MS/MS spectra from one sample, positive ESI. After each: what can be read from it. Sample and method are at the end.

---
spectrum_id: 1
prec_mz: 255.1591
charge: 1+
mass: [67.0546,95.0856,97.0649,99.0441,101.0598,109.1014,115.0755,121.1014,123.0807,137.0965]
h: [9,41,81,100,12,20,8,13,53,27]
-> Ion formula C14H23O4+; adduct and structure open. It comes off at 4.2 min.
Assigned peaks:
67.0546 C5H7+
95.0856 C7H11+
97.0649 C6H9O+
99.0441 C5H7O2+
101.0598 C5H9O2+
109.1014 C8H13+
115.0755 C6H11O2+

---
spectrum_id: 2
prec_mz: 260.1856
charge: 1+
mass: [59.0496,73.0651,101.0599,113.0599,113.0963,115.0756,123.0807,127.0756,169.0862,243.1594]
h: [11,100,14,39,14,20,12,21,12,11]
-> Ion formula C13H26NO4+; adduct and structure open. It comes off at 4.2 min.
Assigned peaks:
59.0496 C3H7O+
73.0651 C4H9O+
101.0599 C5H9O2+
113.0599 C6H9O2+
113.0963 C7H13O+
115.0756 C6H11O2+
127.0756 C7H11O2+
243.1594 C13H23O4+ (NH3 lost)

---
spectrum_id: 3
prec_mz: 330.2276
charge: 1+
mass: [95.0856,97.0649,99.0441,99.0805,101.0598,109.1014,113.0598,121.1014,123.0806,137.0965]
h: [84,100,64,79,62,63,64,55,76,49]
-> C17H32NO5+; most likely C17H28O5 as [M+NH4]+. No structure assigned. It comes off at 4.2 min.
Assigned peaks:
95.0856 C7H11+
97.0649 C6H9O+
99.0441 C5H7O2+
99.0805 C6H11O+
101.0598 C5H9O2+
109.1014 C8H13+
113.0598 C6H9O2+

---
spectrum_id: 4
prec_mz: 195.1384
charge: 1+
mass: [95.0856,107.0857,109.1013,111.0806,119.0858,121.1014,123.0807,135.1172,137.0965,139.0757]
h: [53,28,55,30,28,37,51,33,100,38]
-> C12H19O2+; most likely C12H18O2 as [M+H]+. No structure assigned. It comes off at 4.2 min.
Assigned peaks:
95.0856 C7H11+
107.0857 C8H11+ (C4H8O2 lost)
109.1013 C8H13+ (C4H6O2 lost)
111.0806 C7H11O+ (C5H8O lost)
119.0858 C9H11+ (C3H8O2 lost)
135.1172 C10H15+ (C2H4O2 lost)
139.0757 C8H11O2+ (C4H8 lost)

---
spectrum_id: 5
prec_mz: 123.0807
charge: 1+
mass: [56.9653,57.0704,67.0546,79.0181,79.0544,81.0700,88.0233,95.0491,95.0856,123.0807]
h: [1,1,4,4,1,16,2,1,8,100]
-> Ion formula C8H11O+; adduct and structure open. It comes off at 4.3 min.
Assigned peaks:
57.0704 C4H9+ (C4H2O lost)
67.0546 C5H7+ (C3H4O lost)
79.0181 C5H3O+ (C3H8 lost)
79.0544 C6H7+ (C2H4O lost)
81.0700 C6H9+ (C2H2O lost)
95.0491 C6H7O+ (C2H4 lost)
95.0856 C7H11+ (CO lost)

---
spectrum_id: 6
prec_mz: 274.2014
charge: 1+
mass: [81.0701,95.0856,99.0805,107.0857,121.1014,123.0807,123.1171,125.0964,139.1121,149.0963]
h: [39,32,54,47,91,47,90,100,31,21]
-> Ion formula C14H28NO4+; adduct and structure open. It comes off at 4.3 min.
Assigned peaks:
81.0701 C6H9+
95.0856 C7H11+
99.0805 C6H11O+
107.0857 C8H11+
123.1171 C9H15+
125.0964 C8H13O+
139.1121 C9H15O+
149.0963 C10H13O+

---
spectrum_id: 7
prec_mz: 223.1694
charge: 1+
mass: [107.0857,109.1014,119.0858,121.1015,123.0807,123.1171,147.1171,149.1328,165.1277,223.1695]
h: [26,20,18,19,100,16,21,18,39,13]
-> Ion formula C14H23O2+; adduct and structure open. It comes off at 4.3 min.
Assigned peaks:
107.0857 C8H11+
109.1014 C8H13+
119.0858 C9H11+
123.1171 C9H15+
147.1171 C11H15+ (C3H8O2 lost)
149.1328 C11H17+ (C3H6O2 lost)
165.1277 C11H17O+ (C3H6O lost)
223.1695 C14H23O2+ (precursor)

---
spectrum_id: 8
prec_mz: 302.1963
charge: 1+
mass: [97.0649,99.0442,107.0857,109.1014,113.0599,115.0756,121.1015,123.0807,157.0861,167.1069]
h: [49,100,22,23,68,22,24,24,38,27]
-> Ion formula C15H28NO5+; adduct and structure open. It comes off at 4.3 min.
Assigned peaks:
97.0649 C6H9O+
99.0442 C5H7O2+
107.0857 C8H11+
109.1014 C8H13+
113.0599 C6H9O2+
115.0756 C6H11O2+
157.0861 C8H13O3+
167.1069 C10H15O2+

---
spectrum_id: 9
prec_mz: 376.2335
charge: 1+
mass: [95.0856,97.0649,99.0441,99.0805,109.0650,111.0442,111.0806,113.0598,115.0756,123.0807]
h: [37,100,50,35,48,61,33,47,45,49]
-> C18H34NO7+; most likely C18H30O7 as [M+NH4]+. No structure assigned. It comes off at 4.4 min.
Assigned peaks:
95.0856 C7H11+
97.0649 C6H9O+
99.0441 C5H7O2+
99.0805 C6H11O+
109.0650 C7H9O+
111.0442 C6H7O2+
111.0806 C7H11O+
113.0598 C6H9O2+
115.0756 C6H11O2+

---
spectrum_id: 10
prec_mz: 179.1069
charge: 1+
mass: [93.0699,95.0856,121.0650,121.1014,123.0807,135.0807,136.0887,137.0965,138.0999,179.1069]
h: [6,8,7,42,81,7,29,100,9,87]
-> Ion formula C11H15O2+; adduct and structure open. It comes off at 4.4 min.
Assigned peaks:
93.0699 C7H9+ (C4H6O2 lost)
95.0856 C7H11+ (C4H4O2 lost)
121.0650 C8H9O+ (C3H6O lost)
135.0807 C9H11O+ (C2H4O lost)
136.0887 C9H12O+•
179.1069 C11H15O2+ (precursor)

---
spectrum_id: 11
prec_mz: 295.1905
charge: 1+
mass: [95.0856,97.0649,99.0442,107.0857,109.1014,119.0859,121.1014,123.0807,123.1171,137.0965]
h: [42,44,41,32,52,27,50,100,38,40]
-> Ion formula C17H27O4+; adduct and structure open. It comes off at 4.4 min.
Assigned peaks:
95.0856 C7H11+
97.0649 C6H9O+
99.0442 C5H7O2+
107.0857 C8H11+
109.1014 C8H13+
119.0859 C9H11+
123.1171 C9H15+

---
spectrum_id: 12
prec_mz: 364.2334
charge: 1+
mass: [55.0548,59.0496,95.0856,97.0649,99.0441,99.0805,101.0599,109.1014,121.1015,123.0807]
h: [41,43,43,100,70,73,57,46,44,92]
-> C17H34NO7+; most likely C17H30O7 as [M+NH4]+. No structure assigned. It comes off at 4.4 min.
Assigned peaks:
55.0548 C4H7+
59.0496 C3H7O+
95.0856 C7H11+
97.0649 C6H9O+
99.0441 C5H7O2+
99.0805 C6H11O+
101.0599 C5H9O2+
109.1014 C8H13+

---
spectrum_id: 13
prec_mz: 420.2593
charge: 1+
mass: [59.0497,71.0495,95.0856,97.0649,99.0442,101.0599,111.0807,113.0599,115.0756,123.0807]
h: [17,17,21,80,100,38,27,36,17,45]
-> C20H38NO8+; most likely C20H34O8 as [M+NH4]+. No structure assigned. It comes off at 4.4 min.
Assigned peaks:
59.0497 C3H7O+
71.0495 C4H7O+
95.0856 C7H11+
97.0649 C6H9O+
99.0442 C5H7O2+
101.0599 C5H9O2+
111.0807 C7H11O+
113.0599 C6H9O2+
115.0756 C6H11O2+

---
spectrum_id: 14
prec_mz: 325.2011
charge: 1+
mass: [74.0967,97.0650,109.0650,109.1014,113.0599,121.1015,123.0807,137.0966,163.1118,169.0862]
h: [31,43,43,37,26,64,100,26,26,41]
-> Ion formula C18H29O5+; adduct and structure open. It comes off at 4.4 min.
Assigned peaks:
97.0650 C6H9O+
109.0650 C7H9O+
109.1014 C8H13+
113.0599 C6H9O2+
163.1118 C11H15O+
169.0862 C9H13O3+

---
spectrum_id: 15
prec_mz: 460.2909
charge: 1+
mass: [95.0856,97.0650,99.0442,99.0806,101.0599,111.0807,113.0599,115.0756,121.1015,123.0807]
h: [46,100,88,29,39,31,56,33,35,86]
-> Ion formula probably C23H42NO8+. It comes off at 4.4 min.
Assigned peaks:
95.0856 C7H11+
97.0650 C6H9O+
99.0442 C5H7O2+
99.0806 C6H11O+
101.0599 C5H9O2+
111.0807 C7H11O+
113.0599 C6H9O2+
115.0756 C6H11O2+

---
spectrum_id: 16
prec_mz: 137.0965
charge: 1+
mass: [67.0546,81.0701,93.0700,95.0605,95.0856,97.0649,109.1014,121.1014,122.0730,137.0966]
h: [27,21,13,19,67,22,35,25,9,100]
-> Ion formula C9H13O+; adduct and structure open. It comes off at 4.4 min.
Assigned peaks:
67.0546 C5H7+ (C4H6O lost)
81.0701 C6H9+ (C3H4O lost)
93.0700 C7H9+ (C2H4O lost)
95.0856 C7H11+ (C2H2O lost)
97.0649 C6H9O+ (C3H4 lost)
109.1014 C8H13+ (CO lost)
122.0730 C8H10O+•

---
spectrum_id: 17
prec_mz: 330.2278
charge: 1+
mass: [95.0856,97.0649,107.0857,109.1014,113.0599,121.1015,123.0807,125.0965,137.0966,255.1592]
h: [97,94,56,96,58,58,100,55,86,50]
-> C17H32NO5+; most likely C17H28O5 as [M+NH4]+. No structure assigned. It comes off at 4.4 min.
Assigned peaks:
95.0856 C7H11+
97.0649 C6H9O+
107.0857 C8H11+
109.1014 C8H13+
113.0599 C6H9O2+
125.0965 C8H13O+
255.1592 C14H23O4+ (C3H9NO lost)

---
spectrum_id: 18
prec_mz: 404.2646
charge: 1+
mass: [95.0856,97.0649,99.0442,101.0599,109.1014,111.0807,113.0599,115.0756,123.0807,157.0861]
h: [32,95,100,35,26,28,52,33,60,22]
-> C20H38NO7+; most likely C20H34O7 as [M+NH4]+. No structure assigned. It comes off at 4.6 min.
Assigned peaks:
95.0856 C7H11+
97.0649 C6H9O+
99.0442 C5H7O2+
101.0599 C5H9O2+
109.1014 C8H13+
111.0807 C7H11O+
113.0599 C6H9O2+
115.0756 C6H11O2+
157.0861 C8H13O3+

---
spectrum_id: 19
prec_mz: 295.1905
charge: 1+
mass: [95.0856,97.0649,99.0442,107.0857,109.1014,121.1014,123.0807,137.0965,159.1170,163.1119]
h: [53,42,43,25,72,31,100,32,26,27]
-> Ion formula C17H27O4+; adduct and structure open. It comes off at 4.6 min.
Assigned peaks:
95.0856 C7H11+
97.0649 C6H9O+
99.0442 C5H7O2+
107.0857 C8H11+
109.1014 C8H13+
159.1170 C12H15+
163.1119 C11H15O+

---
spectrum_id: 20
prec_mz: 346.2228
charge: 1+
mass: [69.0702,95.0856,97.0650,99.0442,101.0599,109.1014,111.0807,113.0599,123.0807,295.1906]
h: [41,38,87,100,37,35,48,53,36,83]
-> C17H32NO6+; most likely C17H28O6 as [M+NH4]+. No structure assigned. It comes off at 4.6 min.
Assigned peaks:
69.0702 C5H9+
95.0856 C7H11+
97.0650 C6H9O+
99.0442 C5H7O2+
101.0599 C5H9O2+
109.1014 C8H13+
111.0807 C7H11O+
113.0599 C6H9O2+

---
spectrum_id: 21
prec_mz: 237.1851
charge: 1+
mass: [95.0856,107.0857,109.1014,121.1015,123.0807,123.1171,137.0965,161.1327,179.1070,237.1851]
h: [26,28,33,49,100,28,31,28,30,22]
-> Ion formula C15H25O2+; adduct and structure open. It comes off at 4.6 min.
Assigned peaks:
95.0856 C7H11+
107.0857 C8H11+
109.1014 C8H13+
123.1171 C9H15+
161.1327 C12H17+ (C3H8O2 lost)
179.1070 C11H15O2+ (C4H10 lost)
237.1851 C15H25O2+ (precursor)

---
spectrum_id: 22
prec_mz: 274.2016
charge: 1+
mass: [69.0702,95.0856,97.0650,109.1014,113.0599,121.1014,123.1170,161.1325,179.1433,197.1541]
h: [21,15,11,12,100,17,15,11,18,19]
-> Ion formula C14H28NO4+; adduct and structure open. It comes off at 4.6 min.
Assigned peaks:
69.0702 C5H9+
95.0856 C7H11+
97.0650 C6H9O+
109.1014 C8H13+
113.0599 C6H9O2+
123.1170 C9H15+
161.1325 C12H17+
179.1433 C12H19O+ (C2H9NO3 lost)
197.1541 C12H21O2+ (C2H7NO2 lost)

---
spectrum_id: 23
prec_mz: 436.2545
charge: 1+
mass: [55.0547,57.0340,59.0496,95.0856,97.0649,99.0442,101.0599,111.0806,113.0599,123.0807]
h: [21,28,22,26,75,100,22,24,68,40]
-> C20H38NO9+; most likely C20H34O9 as [M+NH4]+. No structure assigned. It comes off at 4.7 min.
Assigned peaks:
55.0547 C4H7+
57.0340 C3H5O+
59.0496 C3H7O+
95.0856 C7H11+
97.0649 C6H9O+
99.0442 C5H7O2+
101.0599 C5H9O2+
111.0806 C7H11O+
113.0599 C6H9O2+

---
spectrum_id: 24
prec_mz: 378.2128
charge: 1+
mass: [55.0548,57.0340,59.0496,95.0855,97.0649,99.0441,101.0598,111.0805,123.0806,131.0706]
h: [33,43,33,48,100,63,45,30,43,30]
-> Ion formula C17H32NO8+; adduct and structure open. It comes off at 4.7 min.
Ranked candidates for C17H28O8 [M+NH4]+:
C(OCC(COCC1CO1)(COCC1CO1)COCC1CO1)C1CO1, p=0.12
none of these, p=0.88
Assigned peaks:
55.0548 C4H7+
57.0340 C3H5O+
59.0496 C3H7O+
95.0855 C7H11+
97.0649 C6H9O+
99.0441 C5H7O2+
101.0598 C5H9O2+
111.0805 C7H11O+
131.0706 C6H11O3+

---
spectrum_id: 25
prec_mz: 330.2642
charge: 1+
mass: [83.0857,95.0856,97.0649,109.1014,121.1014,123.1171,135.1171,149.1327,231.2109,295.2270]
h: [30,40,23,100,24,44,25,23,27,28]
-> C18H36NO4+; most likely C18H32O4 as [M+NH4]+. No structure assigned. It comes off at 4.7 min.
Assigned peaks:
83.0857 C6H11+
95.0856 C7H11+
97.0649 C6H9O+
109.1014 C8H13+
123.1171 C9H15+
135.1171 C10H15+
149.1327 C11H17+
231.2109 C17H27+ (CH9NO4 lost)
295.2270 C18H31O3+ (H2O + NH3 lost)

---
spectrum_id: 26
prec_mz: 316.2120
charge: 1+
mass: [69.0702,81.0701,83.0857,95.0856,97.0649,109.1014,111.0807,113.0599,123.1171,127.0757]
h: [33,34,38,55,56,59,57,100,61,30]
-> Ion formula C16H30NO5+; adduct and structure open. It comes off at 4.7 min.
Assigned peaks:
69.0702 C5H9+
81.0701 C6H9+
83.0857 C6H11+
95.0856 C7H11+
97.0649 C6H9O+
109.1014 C8H13+
111.0807 C7H11O+
113.0599 C6H9O2+
123.1171 C9H15+
127.0757 C7H11O2+

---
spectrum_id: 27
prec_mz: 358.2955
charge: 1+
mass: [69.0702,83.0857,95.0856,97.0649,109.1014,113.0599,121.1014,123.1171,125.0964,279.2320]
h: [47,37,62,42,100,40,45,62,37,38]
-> C20H40NO4+; most likely C20H36O4 as [M+NH4]+. No structure assigned. It comes off at 4.8 min.
Assigned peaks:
69.0702 C5H9+
83.0857 C6H11+
95.0856 C7H11+
97.0649 C6H9O+
109.1014 C8H13+
113.0599 C6H9O2+
123.1171 C9H15+
125.0964 C8H13O+
279.2320 C18H31O2+ (C2H9NO2 lost)

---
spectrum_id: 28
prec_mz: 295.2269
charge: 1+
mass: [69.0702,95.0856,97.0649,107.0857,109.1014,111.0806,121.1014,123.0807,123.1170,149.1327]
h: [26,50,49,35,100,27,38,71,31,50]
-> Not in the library, but it fragments like FA 18:4 offset by +18.0106 = +H2O. 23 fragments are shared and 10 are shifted. Ion formula C18H31O3+. Most simply water added: a hydrated form, or a less dehydrated ion of the same compound, position undetermined. Treat the relationship as a lead only. Co-elutes with scan 25, which gives this ion as a fragment: possibly formed in the source. It comes off at 4.8 min.
Assigned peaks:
69.0702 C5H9+
95.0856 C7H11+
97.0649 C6H9O+
107.0857 C8H11+
109.1014 C8H13+
111.0806 C7H11O+
123.1170 C9H15+
149.1327 C11H17+

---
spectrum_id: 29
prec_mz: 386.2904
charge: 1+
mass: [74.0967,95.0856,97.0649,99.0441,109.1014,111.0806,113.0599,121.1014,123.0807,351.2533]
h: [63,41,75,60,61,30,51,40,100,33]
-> Ion formula C21H40NO5+; adduct and structure open. It comes off at 4.8 min.
Assigned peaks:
95.0856 C7H11+
97.0649 C6H9O+
99.0441 C5H7O2+
109.1014 C8H13+
111.0806 C7H11O+
113.0599 C6H9O2+
351.2533 C21H35O4+ (H2O + NH3 lost)

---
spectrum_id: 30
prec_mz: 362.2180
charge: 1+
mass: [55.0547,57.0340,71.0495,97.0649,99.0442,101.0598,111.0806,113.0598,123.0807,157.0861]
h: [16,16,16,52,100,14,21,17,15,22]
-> C17H32NO7+; most likely C17H28O7 as [M+NH4]+. No structure assigned. It comes off at 4.8 min.
Assigned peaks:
55.0547 C4H7+
57.0340 C3H5O+
71.0495 C4H7O+
97.0649 C6H9O+
99.0442 C5H7O2+
101.0598 C5H9O2+
111.0806 C7H11O+
113.0598 C6H9O2+
157.0861 C8H13O3+

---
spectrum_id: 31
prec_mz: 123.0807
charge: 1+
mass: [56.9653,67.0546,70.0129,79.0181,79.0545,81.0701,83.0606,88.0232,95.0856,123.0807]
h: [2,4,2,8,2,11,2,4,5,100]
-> C8H11O+; most likely C8H10O as [M+H]+. No structure assigned. It comes off at 4.9 min.
Assigned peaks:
67.0546 C5H7+ (C3H4O lost)
79.0181 C5H3O+ (C3H8 lost)
79.0545 C6H7+ (C2H4O lost)
81.0701 C6H9+ (C2H2O lost)
95.0856 C7H11+ (CO lost)

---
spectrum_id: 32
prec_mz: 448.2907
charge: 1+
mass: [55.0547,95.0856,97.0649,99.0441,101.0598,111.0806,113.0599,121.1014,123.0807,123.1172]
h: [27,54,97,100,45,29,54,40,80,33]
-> Ion formula C22H42NO8+; adduct and structure open. It comes off at 4.9 min.
Assigned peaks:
55.0547 C4H7+
95.0856 C7H11+
97.0649 C6H9O+
99.0441 C5H7O2+
101.0598 C5H9O2+
111.0806 C7H11O+
113.0599 C6H9O2+
123.1172 C9H15+

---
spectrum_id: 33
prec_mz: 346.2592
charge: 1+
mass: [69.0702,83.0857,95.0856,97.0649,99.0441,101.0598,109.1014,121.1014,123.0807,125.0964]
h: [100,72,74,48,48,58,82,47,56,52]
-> Ion formula C18H36NO5+; adduct and structure open. It comes off at 4.9 min.
Assigned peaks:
69.0702 C5H9+
83.0857 C6H11+
95.0856 C7H11+
97.0649 C6H9O+
99.0441 C5H7O2+
101.0598 C5H9O2+
109.1014 C8H13+
125.0964 C8H13O+

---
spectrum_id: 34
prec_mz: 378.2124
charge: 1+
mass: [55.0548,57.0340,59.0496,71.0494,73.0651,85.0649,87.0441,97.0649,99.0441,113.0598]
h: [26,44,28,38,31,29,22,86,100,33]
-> Ion formula C17H32NO8+; adduct and structure open. It comes off at 4.9 min.
Ranked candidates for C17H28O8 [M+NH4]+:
C(OCC(COCC1CO1)(COCC1CO1)COCC1CO1)C1CO1, p=0.23
none of these, p=0.77
Assigned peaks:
55.0548 C4H7+
57.0340 C3H5O+
59.0496 C3H7O+
71.0494 C4H7O+
73.0651 C4H9O+
85.0649 C5H9O+
87.0441 C4H7O2+
97.0649 C6H9O+
99.0441 C5H7O2+
113.0598 C6H9O2+

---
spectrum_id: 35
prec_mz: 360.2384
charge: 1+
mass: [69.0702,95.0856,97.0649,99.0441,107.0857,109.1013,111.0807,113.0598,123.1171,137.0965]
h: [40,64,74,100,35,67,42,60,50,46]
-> C18H34NO6+; most likely C18H30O6 as [M+NH4]+. No structure assigned. It comes off at 4.9 min.
Assigned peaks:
69.0702 C5H9+
95.0856 C7H11+
97.0649 C6H9O+
99.0441 C5H7O2+
107.0857 C8H11+
109.1013 C8H13+
111.0807 C7H11O+
113.0598 C6H9O2+
123.1171 C9H15+

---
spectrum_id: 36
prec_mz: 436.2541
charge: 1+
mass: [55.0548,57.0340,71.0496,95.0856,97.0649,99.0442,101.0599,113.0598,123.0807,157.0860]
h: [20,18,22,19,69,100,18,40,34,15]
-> C20H38NO9+; most likely C20H34O9 as [M+NH4]+. No structure assigned. It comes off at 4.9 min.
Assigned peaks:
55.0548 C4H7+
57.0340 C3H5O+
71.0496 C4H7O+
95.0856 C7H11+
97.0649 C6H9O+
99.0442 C5H7O2+
101.0599 C5H9O2+
113.0598 C6H9O2+
157.0860 C8H13O3+

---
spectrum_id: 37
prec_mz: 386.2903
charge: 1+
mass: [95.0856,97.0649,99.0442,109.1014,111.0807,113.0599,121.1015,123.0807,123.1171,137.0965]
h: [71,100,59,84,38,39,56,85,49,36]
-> Ion formula C21H40NO5+; adduct and structure open. It comes off at 5.0 min.
Assigned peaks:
95.0856 C7H11+
97.0649 C6H9O+
99.0442 C5H7O2+
109.1014 C8H13+
111.0807 C7H11O+
113.0599 C6H9O2+
123.1171 C9H15+

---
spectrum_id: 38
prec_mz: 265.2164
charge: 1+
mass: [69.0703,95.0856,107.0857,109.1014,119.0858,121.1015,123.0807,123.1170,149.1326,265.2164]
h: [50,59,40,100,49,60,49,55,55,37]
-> Ion formula C17H29O2+; adduct and structure open. It comes off at 5.0 min.
Assigned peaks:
69.0703 C5H9+
95.0856 C7H11+
107.0857 C8H11+
109.1014 C8H13+
119.0858 C9H11+
123.1170 C9H15+
149.1326 C11H17+
265.2164 C17H29O2+ (precursor)

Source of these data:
Organism or sample type: Mus musculus
Acquired on: Q Exactive
Treatment: mono-colonized with Prevotella copri
Material: feces
Data set: Mono-Colonized GF Reporter Mice
MassIVE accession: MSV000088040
